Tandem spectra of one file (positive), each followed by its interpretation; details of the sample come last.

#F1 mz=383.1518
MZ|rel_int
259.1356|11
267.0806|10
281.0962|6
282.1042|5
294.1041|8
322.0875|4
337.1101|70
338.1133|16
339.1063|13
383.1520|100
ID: C22H24ClN2O2+; most likely C22H23ClN2O2 as [M+H]+. No structure assigned. Class: Benzazepines. (p = 0.97). Eluted at 238 s.
Peak formulas, by exact mass: 383.1520 = C22H24ClN2O2+ precursor; 337.1101 = C20H18ClN2O+ (C2H6O lost); 294.1041 = C19H17ClN+ (C3H7NO2 lost); 282.1042 = C18H17ClN+; 267.0806 = C17H14ClN+•; 259.1356 = C19H17N+•

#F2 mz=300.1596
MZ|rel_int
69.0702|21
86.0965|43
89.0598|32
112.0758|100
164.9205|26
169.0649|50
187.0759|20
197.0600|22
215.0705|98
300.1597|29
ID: C18H22NO3+; most likely C18H21NO3 as [M+H]+. No structure assigned. (p = 0.97). Eluted at 240 s.
Peak formulas, by exact mass: 300.1597 = C18H22NO3+ precursor; 215.0705 = C13H11O3+ (C5H11N lost); 197.0600 = C13H9O2+; 187.0759 = C12H11O2+; 169.0649 = C12H9O+; 112.0758 = C6H10NO+; 86.0965 = C5H12N+; 69.0702 = C5H9+
Chance of each structure for C18H21NO3 [M+H]+: O=C(C=CC=CC=Cc1ccc(O)c(O)c1)N1CCCCC1: 44%; O=C(CC=CC=Cc1ccc2c(c1)OCO2)N1CCCCC1: 4%; something else: 52%

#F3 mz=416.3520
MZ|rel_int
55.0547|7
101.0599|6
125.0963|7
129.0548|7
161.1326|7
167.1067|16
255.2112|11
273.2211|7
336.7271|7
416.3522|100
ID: Composition C27H46NO2+; not identified further. Class: Steroids and steroid derivatives. (p = 0.92). Eluted at 242 s.
Peak formulas, by exact mass: 416.3522 = C27H46NO2+ precursor; 273.2211 = C19H29O+; 255.2112 = C19H27+; 167.1067 = C10H15O2+; 161.1326 = C12H17+; 125.0963 = C8H13O+; 101.0599 = C5H9O2+; 55.0547 = C4H7+

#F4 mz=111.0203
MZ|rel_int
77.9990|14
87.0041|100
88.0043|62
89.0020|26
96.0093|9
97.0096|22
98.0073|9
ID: Not annotated. Eluted at 348 s.

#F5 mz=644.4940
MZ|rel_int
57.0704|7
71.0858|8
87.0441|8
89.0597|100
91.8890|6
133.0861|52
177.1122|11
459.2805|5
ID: Level 3: related to the [M+NH4]+ ion of Polidocanol, CCCCCCCCCCCCOCCOCCOCCOCCOCCOCCOCCOCCOCCO, with +C2H4O (+44.0262 Da). Likely C32H66O11, observed as [M+NH4]+. Treat the relationship as a lead only. Eluted at 352 s.
Peak formulas, by exact mass: 459.2805 = C20H43O11+; 177.1122 = C8H17O4+; 133.0861 = C6H13O3+; 89.0597 = C4H9O2+; 87.0441 = C4H7O2+; 71.0858 = C5H11+; 57.0704 = C4H9+

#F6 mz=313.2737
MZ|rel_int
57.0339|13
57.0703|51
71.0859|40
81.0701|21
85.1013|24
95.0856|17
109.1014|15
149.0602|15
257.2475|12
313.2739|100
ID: Composition C19H37O3+; not identified further. (p = 1.00). Eluted at 395 s.
Peak formulas, by exact mass: 313.2739 = C19H37O3+ precursor; 257.2475 = C16H33O2+ (C3H4O lost); 109.1014 = C8H13+; 95.0856 = C7H11+; 85.1013 = C6H13+; 81.0701 = C6H9+; 71.0859 = C5H11+; 57.0703 = C4H9+; 57.0339 = C3H5O+

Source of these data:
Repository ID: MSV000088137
